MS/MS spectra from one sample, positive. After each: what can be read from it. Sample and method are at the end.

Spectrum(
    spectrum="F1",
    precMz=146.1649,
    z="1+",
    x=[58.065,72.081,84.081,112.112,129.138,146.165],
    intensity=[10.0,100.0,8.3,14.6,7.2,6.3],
    assignment=["C3H8N+ (C4H12N2 lost)","C4H10N+ (C3H10N2 lost)","","","C7H17N2+ (NH3 lost)","precursor"]
)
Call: Level 2: spermidine | C7H19N3 | [M+H]+ | NCCCCNCCCN. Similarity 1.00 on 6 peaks. RT = 8.9 min Collision energy 50.

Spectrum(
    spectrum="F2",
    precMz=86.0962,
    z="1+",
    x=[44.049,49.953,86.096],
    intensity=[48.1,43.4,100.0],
    assignment=["C2H6N+ (C3H6 lost)","","precursor"]
)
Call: Ion formula C5H12N+; adduct and structure open. Estimated probability 0.99. RT = 9.0 min Collision energy 50.

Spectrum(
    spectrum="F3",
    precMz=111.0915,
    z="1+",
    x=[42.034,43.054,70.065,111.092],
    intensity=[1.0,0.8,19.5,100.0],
    assignment=["C2H4N+ (C4H7N lost)","C3H7+ (C3H4N2 lost)","C4H8N+ (C2H3N lost)","precursor"]
)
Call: Ion formula C6H11N2+; adduct and structure open. Estimated probability 0.99. RT = 9.1 min Collision energy 50.

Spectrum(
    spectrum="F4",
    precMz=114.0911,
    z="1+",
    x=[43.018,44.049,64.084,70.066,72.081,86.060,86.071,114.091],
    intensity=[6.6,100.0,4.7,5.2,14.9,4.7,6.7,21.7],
    assignment=["C2H3O+ (C4H9N lost)","C2H6N+ (C4H6O lost)","","C4H8N+ (C2H4O lost)","C4H10N+ (C2H2O lost)","C4H8NO+ (C2H4 lost)","","precursor"]
)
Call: Ion formula C6H12NO+; adduct and structure open. Estimated probability 0.97. RT = 9.0 min Collision energy 50.

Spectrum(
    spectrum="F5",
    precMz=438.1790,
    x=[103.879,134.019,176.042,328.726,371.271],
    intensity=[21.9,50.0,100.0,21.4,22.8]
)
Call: Unassigned. RT = 8.9 min Collision energy 50.

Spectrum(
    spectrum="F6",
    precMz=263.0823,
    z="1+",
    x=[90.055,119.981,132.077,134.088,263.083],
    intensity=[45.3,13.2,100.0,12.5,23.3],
    assignment=["C3H8NO2+","","","","precursor"]
)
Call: Ion formula C8H20KN2O3S+; adduct and structure open. Another ion of the same compound would help confirm this. Estimated probability 0.98. RT = 9.1 min Collision energy 50.

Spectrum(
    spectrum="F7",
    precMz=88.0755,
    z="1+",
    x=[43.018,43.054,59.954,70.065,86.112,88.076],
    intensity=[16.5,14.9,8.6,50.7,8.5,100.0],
    assignment=["C2H3O+ (C2H7N lost)","C3H7+ (CH3NO lost)","","C4H8N+ (H2O lost)","","precursor"]
)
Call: Likely formula C4H9NO ([M+H]+, ion C4H10NO+). Estimated probability 0.92. RT = 9.0 min Collision energy 50.
Structure candidates for C4H9NO [M+H]+, most likely first: 3-aminobutan-2-one, CC(=O)C(C)N (0.18); something else (0.82)

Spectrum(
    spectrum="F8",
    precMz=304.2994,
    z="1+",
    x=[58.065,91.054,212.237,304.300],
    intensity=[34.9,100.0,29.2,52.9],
    assignment=["C3H8N+","C7H7+","C14H30N+ (C7H8 lost)","precursor"]
)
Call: Ion formula C21H38N+; adduct and structure open. Estimated probability 1.00. RT = 9.0 min Collision energy 50.

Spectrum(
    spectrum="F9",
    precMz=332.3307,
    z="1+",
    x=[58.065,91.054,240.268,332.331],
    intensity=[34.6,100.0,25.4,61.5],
    assignment=["C3H8N+","C7H7+","C16H34N+ (C7H8 lost)","precursor"]
)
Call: [M]+ of C23H42N: Benzyl-dimethyl-tetradecylammonium, CCCCCCCCCCCCCC[N+](C)(C)Cc1ccccc1, or an isomer much like it. Estimated probability 0.97. RT = 9.0 min Collision energy 50.
Structure candidates for C23H42N [M]+, most likely first: Benzyl-dimethyl-tetradecylammonium, CCCCCCCCCCCCCC[N+](C)(C)Cc1ccccc1 (0.97); something else (0.03)

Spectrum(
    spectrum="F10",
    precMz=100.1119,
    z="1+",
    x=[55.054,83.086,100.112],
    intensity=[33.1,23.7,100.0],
    assignment=["C4H7+ (C2H7N lost)","C6H11+ (NH3 lost)","precursor"]
)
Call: Ion formula C6H14N+; adduct and structure open. Estimated probability 1.00. RT = 8.9 min Collision energy 50.

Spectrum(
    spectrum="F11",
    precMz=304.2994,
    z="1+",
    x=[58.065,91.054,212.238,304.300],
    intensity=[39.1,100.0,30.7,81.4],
    assignment=["C3H8N+","C7H7+","C14H30N+ (C7H8 lost)","precursor"]
)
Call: [M]+ of C21H38N: Benzododecinium, CCCCCCCCCCCC[N+](C)(C)Cc1ccccc1, or an isomer much like it. Estimated probability 0.97. RT = 9.1 min Collision energy 50.
Structure candidates for C21H38N [M]+, most likely first: Benzododecinium, CCCCCCCCCCCC[N+](C)(C)Cc1ccccc1 (0.97); something else (0.03)

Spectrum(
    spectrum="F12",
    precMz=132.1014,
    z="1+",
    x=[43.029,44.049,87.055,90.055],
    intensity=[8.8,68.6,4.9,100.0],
    assignment=["","C2H6N+ (C4H8O2 lost)","","C3H8NO2+ (C3H6 lost)"]
)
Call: Likely formula C6H13NO2 ([M+H]+, ion C6H14NO2+). Estimated probability 0.97. RT = 9.0 min Collision energy 50.
Structure candidates for C6H13NO2 [M+H]+, most likely first: 2-(propan-2-ylamino)propanoic acid, CC(C)NC(C)C(=O)O (0.18); Leucine, CC(C)CC(N)C(=O)O (0.04); something else (0.78)

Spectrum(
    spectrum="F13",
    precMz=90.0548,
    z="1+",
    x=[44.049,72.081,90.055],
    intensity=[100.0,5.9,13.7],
    assignment=["C2H6N+ (CH2O2 lost)","","precursor"]
)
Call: Ion formula C3H8NO2+; adduct and structure open. Possibly formed in the source. Estimated probability 1.00. RT = 9.0 min Collision energy 50.

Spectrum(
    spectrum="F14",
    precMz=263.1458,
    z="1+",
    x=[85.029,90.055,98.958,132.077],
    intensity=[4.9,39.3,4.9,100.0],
    assignment=["C4H5O2+","C3H8NO2+","","C4H10N3O2+"]
)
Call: Ion formula C8H19N6O4+; adduct and structure open. Estimated probability 1.00. RT = 9.0 min Collision energy 50.

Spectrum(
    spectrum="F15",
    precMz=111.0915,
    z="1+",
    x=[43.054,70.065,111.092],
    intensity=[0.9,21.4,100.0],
    assignment=["C3H7+ (C3H4N2 lost)","C4H8N+ (C2H3N lost)","precursor"]
)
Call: Ion formula C6H11N2+; adduct and structure open. Estimated probability 0.99. RT = 9.0 min Collision energy 50.

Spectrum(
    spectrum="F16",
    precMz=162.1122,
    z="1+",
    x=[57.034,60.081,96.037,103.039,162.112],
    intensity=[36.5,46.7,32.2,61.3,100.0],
    assignment=["C3H5O+","C3H10N+","","C4H7O3+ (C3H9N lost)","precursor"]
)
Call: Ion formula C7H16NO3+; adduct and structure open. Estimated probability 1.00. RT = 9.1 min Collision energy 50.

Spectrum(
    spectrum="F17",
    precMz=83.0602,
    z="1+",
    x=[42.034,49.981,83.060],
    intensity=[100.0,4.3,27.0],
    assignment=["C2H4N+ (C2H3N lost)","","precursor"]
)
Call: Ion formula C4H7N2+; adduct and structure open. Estimated probability 1.00. RT = 9.0 min Collision energy 50.

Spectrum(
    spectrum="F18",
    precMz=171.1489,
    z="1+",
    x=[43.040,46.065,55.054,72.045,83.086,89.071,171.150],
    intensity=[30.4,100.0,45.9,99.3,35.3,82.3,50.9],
    assignment=["","C2H8N+","C4H7+","C3H6NO+ (C6H13N lost)","C6H11+ (C3H8N2O lost)","C3H9N2O+ (C6H10 lost)","precursor"]
)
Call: 3-Cyclohexyl-1,1-dimethylurea, CN(C)C(=O)NC1CCCCC1; C9H18N2O, [M+H]+. No standard was run. Class: Organic carbonic acids and derivatives. Estimated probability 0.92. RT = 9.0 min Collision energy 50.
Structure candidates for C9H18N2O [M+H]+, most likely first: 3-Cyclohexyl-1,1-dimethylurea, CN(C)C(=O)NC1CCCCC1 (0.92); something else (0.08)

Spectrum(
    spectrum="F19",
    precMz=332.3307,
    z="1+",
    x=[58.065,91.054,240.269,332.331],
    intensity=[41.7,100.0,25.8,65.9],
    assignment=["C3H8N+","C7H7+","C16H34N+ (C7H8 lost)","precursor"]
)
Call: Ion formula C23H42N+; adduct and structure open. Estimated probability 1.00. RT = 8.9 min Collision energy 50.

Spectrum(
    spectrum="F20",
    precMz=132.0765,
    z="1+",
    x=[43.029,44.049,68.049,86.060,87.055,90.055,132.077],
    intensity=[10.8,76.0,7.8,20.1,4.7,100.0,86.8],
    assignment=["","C2H6N+ (C2H4N2O2 lost)","","","C3H7N2O+ (CH3NO lost)","C3H8NO2+ (CH2N2 lost)","precursor"]
)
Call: Putatively Creatine (C4H9N3O2, [M+H]+): C(=N)(N)N(C)CC(=O)O. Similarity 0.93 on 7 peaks. RT = 8.9 min Collision energy 50.

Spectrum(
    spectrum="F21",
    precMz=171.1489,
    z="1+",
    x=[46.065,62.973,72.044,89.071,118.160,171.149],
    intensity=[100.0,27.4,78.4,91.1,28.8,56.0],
    assignment=["C2H8N+","","C3H6NO+ (C6H13N lost)","C3H9N2O+ (C6H10 lost)","","precursor"]
)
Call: Likely formula C9H18N2O ([M+H]+, ion C9H19N2O+). Estimated probability 0.90. RT = 9.0 min Collision energy 50.
Structure candidates for C9H18N2O [M+H]+, most likely first: 1-Cyclohexyl-3-ethylurea, CCNC(=O)NC1CCCCC1 (0.15); 3-Cyclohexyl-1,1-dimethylurea, CN(C)C(=O)NC1CCCCC1 (0.05); something else (0.80)

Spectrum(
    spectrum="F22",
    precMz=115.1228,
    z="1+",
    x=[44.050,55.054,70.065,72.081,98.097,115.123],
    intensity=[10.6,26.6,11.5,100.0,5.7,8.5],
    assignment=["C2H6N+ (C4H9N lost)","C4H7+ (C2H8N2 lost)","C4H8N+ (C2H7N lost)","C4H10N+ (C2H5N lost)","C6H12N+ (NH3 lost)","precursor"]
)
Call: Likely formula C6H14N2 ([M+H]+, ion C6H15N2+). Estimated probability 0.74. RT = 9.0 min Collision energy 50.
Structure candidates for C6H14N2 [M+H]+, most likely first: 2,4,5-trimethylimidazolidine, CC1NC(C)C(C)N1 (0.05); 2-methyl-1,3-diazepane, CC1NCCCCN1 (0.04); N'-ethenylbutane-1,4-diamine, C=CNCCCCN (0.04); 2-(aziridin-1-yl)-2-methylpropan-1-amine, CC(C)(CN)N1CC1 (0.03); something else (0.84)

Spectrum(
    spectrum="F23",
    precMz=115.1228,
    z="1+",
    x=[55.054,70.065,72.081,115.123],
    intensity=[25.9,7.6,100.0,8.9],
    assignment=["C4H7+ (C2H8N2 lost)","C4H8N+ (C2H7N lost)","C4H10N+ (C2H5N lost)","precursor"]
)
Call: Likely formula C6H14N2 ([M+H]+, ion C6H15N2+). Estimated probability 0.74. RT = 9.1 min Collision energy 50.
Structure candidates for C6H14N2 [M+H]+, most likely first: 2,4,5-trimethylimidazolidine, CC1NC(C)C(C)N1 (0.05); 2-methyl-1,3-diazepane, CC1NCCCCN1 (0.04); N'-ethenylbutane-1,4-diamine, C=CNCCCCN (0.04); 2-(aziridin-1-yl)-2-methylpropan-1-amine, CC(C)(CN)N1CC1 (0.03); something else (0.84)

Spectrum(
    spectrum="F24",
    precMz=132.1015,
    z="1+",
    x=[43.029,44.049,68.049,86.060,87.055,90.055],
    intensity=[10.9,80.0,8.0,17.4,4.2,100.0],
    assignment=["","C2H6N+ (C4H8O2 lost)","C4H6N+ (C2H8O2 lost)","C4H8NO+ (C2H6O lost)","","C3H8NO2+ (C3H6 lost)"]
)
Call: Likely formula C6H13NO2 ([M+H]+, ion C6H14NO2+). Class: Carboxylic acids and derivatives. Estimated probability 0.98. RT = 8.9 min Collision energy 50.
Structure candidates for C6H13NO2 [M+H]+, most likely first: 2-(propan-2-ylamino)propanoic acid, CC(C)NC(C)C(=O)O (0.18); Leucine, CC(C)CC(N)C(=O)O (0.04); something else (0.78)

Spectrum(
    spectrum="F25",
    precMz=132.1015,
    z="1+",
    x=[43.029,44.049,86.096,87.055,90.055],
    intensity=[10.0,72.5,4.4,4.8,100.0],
    assignment=["","C2H6N+ (C4H8O2 lost)","C5H12N+ (CH2O2 lost)","","C3H8NO2+ (C3H6 lost)"]
)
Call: Likely formula C6H13NO2 ([M+H]+, ion C6H14NO2+). Estimated probability 0.97. RT = 9.1 min Collision energy 50.
Structure candidates for C6H13NO2 [M+H]+, most likely first: 2-(propan-2-ylamino)propanoic acid, CC(C)NC(C)C(=O)O (0.18); Leucine, CC(C)CC(N)C(=O)O (0.04); something else (0.78)

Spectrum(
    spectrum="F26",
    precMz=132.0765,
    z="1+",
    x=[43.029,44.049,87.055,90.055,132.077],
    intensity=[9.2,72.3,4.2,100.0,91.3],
    assignment=["","C2H6N+ (C2H4N2O2 lost)","C3H7N2O+ (CH3NO lost)","C3H8NO2+ (CH2N2 lost)","precursor"]
)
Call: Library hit: Creatine; C4H9N3O2; [M+H]+; C(=N)(N)N(C)CC(=O)O. RT = 9.1 min Collision energy 50.

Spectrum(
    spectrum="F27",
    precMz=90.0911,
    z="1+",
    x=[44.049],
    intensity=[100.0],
    assignment=["C2H6N+ (C2H6O lost)"]
)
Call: Likely formula C4H11NO ([M+H]+, ion C4H12NO+). Estimated probability 0.99. RT = 9.0 min Collision energy 50.
Structure candidates for C4H11NO [M+H]+, most likely first: Dimethylethanolamine, CN(C)CCO (0.30); 2-(ethylamino)ethanol, CCNCCO (0.29); something else (0.41)

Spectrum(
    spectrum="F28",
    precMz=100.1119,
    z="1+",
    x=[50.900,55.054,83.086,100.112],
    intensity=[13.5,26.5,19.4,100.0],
    assignment=["","C4H7+ (C2H7N lost)","C6H11+ (NH3 lost)","precursor"]
)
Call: Ion formula C6H14N+; adduct and structure open. Estimated probability 1.00. RT = 9.0 min Collision energy 50.

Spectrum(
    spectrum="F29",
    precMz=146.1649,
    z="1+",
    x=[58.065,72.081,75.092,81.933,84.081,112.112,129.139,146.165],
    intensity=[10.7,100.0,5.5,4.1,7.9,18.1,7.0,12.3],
    assignment=["C3H8N+ (C4H12N2 lost)","C4H10N+ (C3H10N2 lost)","C3H11N2+ (C4H9N lost)","","","","C7H17N2+ (NH3 lost)","precursor"]
)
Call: spermidine, C7H19N3, [M+H]+, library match (level 2). SMILES C(CCN)NCCCCN. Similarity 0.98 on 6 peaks. RT = 9.0 min Collision energy 50.

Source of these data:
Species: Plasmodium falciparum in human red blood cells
MS platform: Thermo Orbitrap Exploris 240
This injection: strain: PfD7-GFP; health: infected; time: 12 h; material: red blood cells; dose: 41 µM; chromatography: HILIC; Atlantis Premier BEH Z-HILIC (100 x 2.1mm, 1.7um)
Dataset: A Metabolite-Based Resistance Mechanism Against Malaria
